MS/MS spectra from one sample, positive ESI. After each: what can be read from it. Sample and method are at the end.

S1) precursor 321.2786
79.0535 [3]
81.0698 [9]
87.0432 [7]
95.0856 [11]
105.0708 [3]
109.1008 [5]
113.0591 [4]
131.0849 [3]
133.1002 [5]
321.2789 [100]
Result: Ion formula C21H37O2+; adduct and structure open. RT 404 s.
Peak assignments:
  79.0535 C6H7+
  81.0698 C6H9+
  87.0432 C4H7O2+
  95.0856 C7H11+
  109.1008 C8H13+
  113.0591 C6H9O2+
  131.0849 C10H11+
  133.1002 C10H13+
  321.2789 C21H37O2+ (precursor)

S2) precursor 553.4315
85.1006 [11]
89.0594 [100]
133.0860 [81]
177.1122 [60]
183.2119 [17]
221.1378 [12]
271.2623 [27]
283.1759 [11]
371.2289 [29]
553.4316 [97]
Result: C29H61O9+; most likely C29H60O9 as [M+H]+. No structure assigned. Likely class: Organooxygen compounds. RT 405 s.
Peak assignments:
  85.1006 C6H13+
  89.0594 C4H9O2+
  133.0860 C6H13O3+
  177.1122 C8H17O4+
  221.1378 C10H21O5+
  271.2623 C17H35O2+
  553.4316 C29H61O9+ (precursor)
Candidates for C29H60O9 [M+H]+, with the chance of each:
  CCCCCCCCCCCCCOCCOCCOCCOCCOCCOCCOCCOCCO, p=0.36
  CC(C)CCCCCCCCCCOCCOCCOCCOCCOCCOCCOCCOCCO, p=0.05
  none of these, p=0.59

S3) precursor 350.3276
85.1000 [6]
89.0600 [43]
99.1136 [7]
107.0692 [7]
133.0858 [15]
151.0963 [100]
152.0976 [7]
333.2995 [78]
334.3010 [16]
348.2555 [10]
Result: C19H44NO4+; most likely C19H40O4 as [M+NH4]+. No structure assigned. Likely class: Organooxygen compounds. RT 409 s.
Peak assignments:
  85.1000 C6H13+
  107.0692 C4H11O3+
  151.0963 C6H15O4+
  333.2995 C19H41O4+ (NH3 lost)
Candidates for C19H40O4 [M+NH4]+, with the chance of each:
  2-[2-(2-tridecoxyethoxy)ethoxy]ethanol, CCCCCCCCCCCCCOCCOCCOCCO, p=0.50
  none of these, p=0.50

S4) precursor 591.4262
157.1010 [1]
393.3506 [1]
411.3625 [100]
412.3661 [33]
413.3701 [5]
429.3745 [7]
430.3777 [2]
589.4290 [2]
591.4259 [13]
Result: C35H59O7+; most likely C35H58O7 as [M+H]+. No structure assigned. RT 428 s.
Peak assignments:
  411.3625 C29H47O+
  591.4259 C35H59O7+ (precursor)
Candidates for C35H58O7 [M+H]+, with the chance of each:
  CCC(CCC(C)C1CCC2C3C(=O)C=C4CC(OC5OC(CO)C(O)C(O)C5O)CCC4(C)C3CCC12C)C(C)C, p=0.47
  none of these, p=0.53

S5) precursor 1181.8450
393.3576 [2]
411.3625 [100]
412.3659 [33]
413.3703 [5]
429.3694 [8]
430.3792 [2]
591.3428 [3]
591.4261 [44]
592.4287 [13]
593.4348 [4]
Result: Ion formula C70H117O14+; adduct and structure open. Likely class: Steroids and steroid derivatives. RT 429 s.
Peak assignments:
  411.3625 C29H47O+
  429.3694 C29H49O2+
Candidates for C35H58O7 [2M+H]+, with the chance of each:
  CCC(CCC(C)C1CCC2C3C(=O)C=C4CC(OC5OC(CO)C(O)C(O)C5O)CCC4(C)C3CCC12C)C(C)C, p=0.30
  none of these, p=0.70

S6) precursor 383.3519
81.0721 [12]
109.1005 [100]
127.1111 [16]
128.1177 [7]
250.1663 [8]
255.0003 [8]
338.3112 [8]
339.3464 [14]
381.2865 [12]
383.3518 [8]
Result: Ion formula C24H47O3+; adduct and structure open. RT 466 s.
Peak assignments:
  109.1005 C8H13+
  127.1111 C8H15O+
  383.3518 C24H47O3+ (precursor)

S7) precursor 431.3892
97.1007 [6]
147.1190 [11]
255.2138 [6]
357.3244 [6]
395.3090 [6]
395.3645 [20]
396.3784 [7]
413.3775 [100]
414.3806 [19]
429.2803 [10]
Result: Ion formula C29H51O2+; adduct and structure open. RT 469 s.
Peak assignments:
  97.1007 C7H13+
  395.3645 C29H47+ (2 H2O lost)
  413.3775 C29H49O+ (H2O lost)

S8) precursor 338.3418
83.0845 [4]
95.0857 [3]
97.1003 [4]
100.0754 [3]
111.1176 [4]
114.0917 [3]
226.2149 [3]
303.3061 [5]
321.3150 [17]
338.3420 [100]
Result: C22H44NO+; most likely C22H43NO as [M+H]+. No structure assigned. Likely class: Fatty Acyls. RT 499 s.
Peak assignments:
  83.0845 C6H11+
  95.0857 C7H11+
  97.1003 C7H13+
  100.0754 C5H10NO+
  114.0917 C6H12NO+
  226.2149 C14H28NO+
  321.3150 C22H41O+ (NH3 lost)
  338.3420 C22H44NO+ (precursor)

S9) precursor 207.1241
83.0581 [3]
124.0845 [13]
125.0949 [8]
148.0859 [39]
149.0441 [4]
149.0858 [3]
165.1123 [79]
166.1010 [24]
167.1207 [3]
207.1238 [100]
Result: Ion formula C10H15N4O+; adduct and structure open. RT 508 s.
Peak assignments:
  125.0949 C8H13O+ (C2H2N4 lost)
  148.0859 C8H10N3+ (C2H5NO lost)
  165.1123 C8H13N4+ (C2H2O lost)
  207.1238 C10H15N4O+ (precursor)

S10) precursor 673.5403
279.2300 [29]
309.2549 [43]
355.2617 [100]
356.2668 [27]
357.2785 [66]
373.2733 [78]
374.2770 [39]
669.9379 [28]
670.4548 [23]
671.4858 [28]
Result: C42H73O6+; most likely C42H72O6 as [M+H]+. No structure assigned. Likely class: Steroids and steroid derivatives. RT 516 s.
Peak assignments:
  279.2300 C18H31O2+
  355.2617 C24H35O2+
  357.2785 C24H37O2+
  373.2733 C24H37O3+

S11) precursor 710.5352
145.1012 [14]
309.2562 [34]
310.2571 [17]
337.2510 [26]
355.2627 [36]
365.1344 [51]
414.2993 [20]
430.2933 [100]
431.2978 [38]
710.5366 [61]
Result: C44H72NO6+; most likely C44H71NO6 as [M+H]+. No structure assigned. Likely class: Steroids and steroid derivatives. RT 530 s.
Peak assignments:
  145.1012 C11H13+
  309.2562 C23H33+
  337.2510 C24H33O+
  355.2627 C24H35O2+
  414.2993 C26H40NO3+
  430.2933 C26H40NO4+
  710.5366 C44H72NO6+ (precursor)
Candidates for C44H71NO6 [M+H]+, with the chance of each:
  CCCCCC=CCC=CCCCCCCCC(=O)OC1CCC2(C)C(CCC3C2CC(=O)C2(C)C(C(C)CCC(=O)NCC(=O)O)CCC32)C1 (in silico), p=0.17
  none of these, p=0.83

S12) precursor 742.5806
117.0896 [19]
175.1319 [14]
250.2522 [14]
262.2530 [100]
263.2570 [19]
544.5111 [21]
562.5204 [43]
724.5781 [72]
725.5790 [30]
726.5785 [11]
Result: C42H80NO9+; most likely C42H79NO9 as [M+H]+. No structure assigned. Likely class: Sphingolipids. RT 547 s.
Peak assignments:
  175.1319 C9H19O3+
  250.2522 C17H32N+
  262.2530 C18H32N+
  562.5204 C36H68NO3+

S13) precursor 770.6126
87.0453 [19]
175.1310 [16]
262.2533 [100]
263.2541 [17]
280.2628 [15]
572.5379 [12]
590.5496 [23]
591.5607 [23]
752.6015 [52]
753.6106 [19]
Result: C44H84NO9+; most likely C44H83NO9 as [M+H]+. No structure assigned. Likely class: Sphingolipids. RT 575 s.
Peak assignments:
  262.2533 C18H32N+
  280.2628 C18H34NO+
  572.5379 C38H70NO2+
  590.5496 C38H72NO3+
  752.6015 C44H82NO8+ (H2O lost)
  753.6106 C44H83NO8+•

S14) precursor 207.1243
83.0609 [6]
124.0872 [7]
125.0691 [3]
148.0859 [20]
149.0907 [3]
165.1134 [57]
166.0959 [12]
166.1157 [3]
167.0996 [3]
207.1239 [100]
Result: C10H15N4O+; most likely C10H14N4O as [M+H]+. No structure assigned. RT 576 s.
Peak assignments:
  83.0609 C4H7N2+
  124.0872 C6H10N3+ (C4H5NO lost)
  148.0859 C8H10N3+ (C2H5NO lost)
  165.1134 C8H13N4+ (C2H2O lost)
  207.1239 C10H15N4O+ (precursor)

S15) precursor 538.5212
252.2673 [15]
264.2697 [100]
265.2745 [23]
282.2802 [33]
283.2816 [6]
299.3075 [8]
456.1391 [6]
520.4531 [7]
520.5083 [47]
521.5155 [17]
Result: Fragments are those of a ceramide. Mass fits Cer 18:1;O2/16:0, C34H67NO3, as [M+H]+. RT 594 s.
Peak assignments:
  252.2673 C17H34N+
  520.5083 C34H66NO2+ (H2O lost)

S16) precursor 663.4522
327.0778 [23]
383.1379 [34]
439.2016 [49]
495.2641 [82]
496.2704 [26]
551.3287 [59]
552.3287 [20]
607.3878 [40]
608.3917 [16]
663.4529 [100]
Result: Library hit: Tris(2,4-di-tert-butylphenyl)phosphate; C42H63O4P; [M+H]+; CC(C)(C)c1ccc(OP(=O)(Oc2ccc(C(C)(C)C)cc2C(C)(C)C)Oc2ccc(C(C)(C)C)cc2C(C)(C)C)c(C(C)(C)C)c1. Regioisomers cannot be ruled out by MS2. Compound class: Organic phosphoric acids and derivatives. RT 616 s.
Peak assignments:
  327.0778 C18H16O4P+
  383.1379 C22H24O4P+
  439.2016 C26H32O4P+
  495.2641 C30H40O4P+
  551.3287 C34H48O4P+
  607.3878 C38H56O4P+ (C4H8 lost)
  663.4529 C42H64O4P+ (precursor)

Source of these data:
Species: Homo sapiens
Instrument: maXis
Material: feces
Dataset: Danone fermentation study
